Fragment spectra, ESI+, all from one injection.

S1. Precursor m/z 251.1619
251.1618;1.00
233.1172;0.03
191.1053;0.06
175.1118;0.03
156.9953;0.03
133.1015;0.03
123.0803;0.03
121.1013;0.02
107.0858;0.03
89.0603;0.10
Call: C13H24NaO3+; most likely C13H24O3 as [M+Na]+. No structure assigned. RT = 338 s.
Annotated peaks: 251.1618 = C13H24NaO3+ precursor | 191.1053 = C10H16NaO2+ (C3H8O lost) | 133.1015 = C10H13+ | 123.0803 = C8H11O+ | 121.1013 = C9H13+ | 107.0858 = C8H11+

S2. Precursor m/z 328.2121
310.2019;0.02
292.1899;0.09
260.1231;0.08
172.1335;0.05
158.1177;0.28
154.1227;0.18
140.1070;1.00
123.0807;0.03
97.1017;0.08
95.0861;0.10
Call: Composition C17H30NO5+; not identified further. RT = 342 s.
Annotated peaks: 172.1335 = C9H18NO2+ | 158.1177 = C8H16NO2+ | 154.1227 = C9H16NO+ | 140.1070 = C8H14NO+ | 97.1017 = C7H13+ | 95.0861 = C7H11+

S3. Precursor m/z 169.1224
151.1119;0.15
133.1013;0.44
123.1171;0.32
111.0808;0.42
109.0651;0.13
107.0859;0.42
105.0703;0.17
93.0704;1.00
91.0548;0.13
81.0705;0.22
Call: C10H17O2+; most likely C10H16O2 as [M+H]+. No structure assigned. RT = 346 s.
Annotated peaks: 151.1119 = C10H15O+ (H2O lost) | 133.1013 = C10H13+ (2 H2O lost) | 123.1171 = C9H15+ (CH2O2 lost) | 111.0808 = C7H11O+ (C3H6O lost) | 109.0651 = C7H9O+ (C3H8O lost) | 107.0859 = C8H11+ (C2H6O2 lost) | 105.0703 = C8H9+ (C2H8O2 lost) | 93.0704 = C7H9+ (C3H8O2 lost) | 91.0548 = C7H7+ (C3H10O2 lost) | 81.0705 = C6H9+ (C4H8O2 lost)

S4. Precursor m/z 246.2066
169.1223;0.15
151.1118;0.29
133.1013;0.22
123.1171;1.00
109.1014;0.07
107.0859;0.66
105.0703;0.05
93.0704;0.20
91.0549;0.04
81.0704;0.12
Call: Composition C13H28NO3+; not identified further. RT = 352 s.
Annotated peaks: 169.1223 = C10H17O2+ (C3H11NO lost) | 151.1118 = C10H15O+ (C3H13NO2 lost) | 133.1013 = C10H13+ | 123.1171 = C9H15+ | 109.1014 = C8H13+ | 107.0859 = C8H11+ | 105.0703 = C8H9+ | 93.0704 = C7H9+ | 91.0549 = C7H7+ | 81.0704 = C6H9+

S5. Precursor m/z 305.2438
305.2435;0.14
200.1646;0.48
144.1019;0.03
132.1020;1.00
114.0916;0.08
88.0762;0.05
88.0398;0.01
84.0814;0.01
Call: C15H33N2O4+; most likely C15H32N2O4 as [M+H]+. No structure assigned. Class: Carboxylic acids and derivatives. RT = 355 s.
Annotated peaks: 305.2435 = C15H33N2O4+ precursor | 200.1646 = C11H22NO2+ | 132.1020 = C6H14NO2+ | 114.0916 = C6H12NO+ | 88.0762 = C4H10NO+

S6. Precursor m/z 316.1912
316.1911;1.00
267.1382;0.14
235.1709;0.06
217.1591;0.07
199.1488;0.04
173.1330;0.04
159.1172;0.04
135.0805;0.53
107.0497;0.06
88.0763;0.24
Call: C19H26NO3+; most likely C19H25NO3 as [M+H]+. No structure assigned. RT = 357 s.
Candidates for C19H25NO3 [M+H]+, with the chance of each: CNCC(O)COc1ccc(C(C)(C)c2ccc(O)cc2)cc1 (in silico) (0.21) | not listed (0.79)
Annotated peaks: 316.1911 = C19H26NO3+ precursor | 267.1382 = C18H19O2+ (CH7NO lost) | 235.1709 = C15H23O2+ (C4H3NO lost) | 217.1591 = C15H21O+ (C4H5NO2 lost) | 199.1488 = C15H19+ | 173.1330 = C13H17+ | 159.1172 = C12H15+ | 135.0805 = C9H11O+ | 107.0497 = C7H7O+ | 88.0763 = C4H10NO+

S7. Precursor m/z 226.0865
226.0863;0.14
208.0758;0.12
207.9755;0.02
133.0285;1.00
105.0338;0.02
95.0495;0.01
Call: C14H12NO2+; most likely C14H11NO2 as [M+H]+. No structure assigned. RT = 365 s.
Annotated peaks: 226.0863 = C14H12NO2+ precursor | 208.0758 = C14H10NO+ (H2O lost) | 133.0285 = C8H5O2+ (C6H7N lost)

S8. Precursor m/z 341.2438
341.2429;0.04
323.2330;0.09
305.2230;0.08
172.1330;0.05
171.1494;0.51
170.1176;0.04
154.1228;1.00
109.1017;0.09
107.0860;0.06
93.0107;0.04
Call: C18H33N2O4+; most likely C18H32N2O4 as [M+H]+. No structure assigned. RT = 371 s.
Annotated peaks: 341.2429 = C18H33N2O4+ precursor | 323.2330 = C18H31N2O3+ (H2O lost) | 305.2230 = C18H29N2O2+ (2 H2O lost) | 172.1330 = C9H18NO2+ | 171.1494 = C9H19N2O+ | 170.1176 = C9H16NO2+ | 154.1228 = C9H16NO+ | 109.1017 = C8H13+ | 107.0860 = C8H11+

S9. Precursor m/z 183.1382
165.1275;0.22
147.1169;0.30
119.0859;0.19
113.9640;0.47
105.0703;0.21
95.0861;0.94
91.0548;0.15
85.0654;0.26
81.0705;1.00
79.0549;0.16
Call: Composition C11H19O2+; not identified further. RT = 372 s.
Annotated peaks: 165.1275 = C11H17O+ (H2O lost) | 147.1169 = C11H15+ (2 H2O lost) | 119.0859 = C9H11+ (C2H8O2 lost) | 105.0703 = C8H9+ (C3H10O2 lost) | 95.0861 = C7H11+ (C4H8O2 lost) | 91.0548 = C7H7+ (C4H12O2 lost) | 85.0654 = C5H9O+ (C6H10O lost) | 81.0705 = C6H9+ | 79.0549 = C6H7+

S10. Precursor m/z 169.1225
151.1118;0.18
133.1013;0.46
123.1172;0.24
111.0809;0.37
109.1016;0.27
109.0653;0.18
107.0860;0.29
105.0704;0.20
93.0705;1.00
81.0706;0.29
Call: Composition C10H17O2+; not identified further. Class: Lactones. RT = 373 s.
Annotated peaks: 151.1118 = C10H15O+ (H2O lost) | 133.1013 = C10H13+ (2 H2O lost) | 123.1172 = C9H15+ (CH2O2 lost) | 111.0809 = C7H11O+ (C3H6O lost) | 109.1016 = C8H13+ (C2H4O2 lost) | 109.0653 = C7H9O+ (C3H8O lost) | 107.0860 = C8H11+ (C2H6O2 lost) | 105.0704 = C8H9+ (C2H8O2 lost) | 93.0705 = C7H9+ (C3H8O2 lost) | 81.0706 = C6H9+ (C4H8O2 lost)

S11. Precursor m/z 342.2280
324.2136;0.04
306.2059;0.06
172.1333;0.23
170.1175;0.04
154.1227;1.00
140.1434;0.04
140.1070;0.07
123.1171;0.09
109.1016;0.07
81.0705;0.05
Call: C18H32NO5+; most likely C18H31NO5 as [M+H]+. No structure assigned. RT = 377 s.
Candidates for C18H31NO5 [M+H]+, with the chance of each: O=C(O)CCCCCCCC(=O)NCC1(CC(=O)O)CCCCC1 (in silico) (0.12) | not listed (0.88)
Annotated peaks: 172.1333 = C9H18NO2+ | 154.1227 = C9H16NO+ | 140.1434 = C9H18N+ | 140.1070 = C8H14NO+ | 123.1171 = C9H15+ | 109.1016 = C8H13+ | 81.0705 = C6H9+

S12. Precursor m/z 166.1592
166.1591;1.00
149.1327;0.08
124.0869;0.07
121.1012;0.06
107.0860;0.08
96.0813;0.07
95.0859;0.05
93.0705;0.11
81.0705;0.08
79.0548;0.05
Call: Composition C11H20N+; not identified further. May be an in-source fragment. RT = 385 s.
Annotated peaks: 166.1591 = C11H20N+ precursor | 149.1327 = C11H17+ (NH3 lost) | 121.1012 = C9H13+ (C2H7N lost) | 107.0860 = C8H11+ (C3H9N lost) | 96.0813 = C6H10N+ (C5H10 lost) | 95.0859 = C7H11+ (C4H9N lost) | 93.0705 = C7H9+ (C4H11N lost) | 81.0705 = C6H9+ (C5H11N lost) | 79.0548 = C6H7+ (C5H13N lost)

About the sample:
Acquired on: Q Exactive
This injection: run type: blank
Title: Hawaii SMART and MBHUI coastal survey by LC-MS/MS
Keywords: DOM, Hawaii, Non-targeted LC-MS/MS
MassIVE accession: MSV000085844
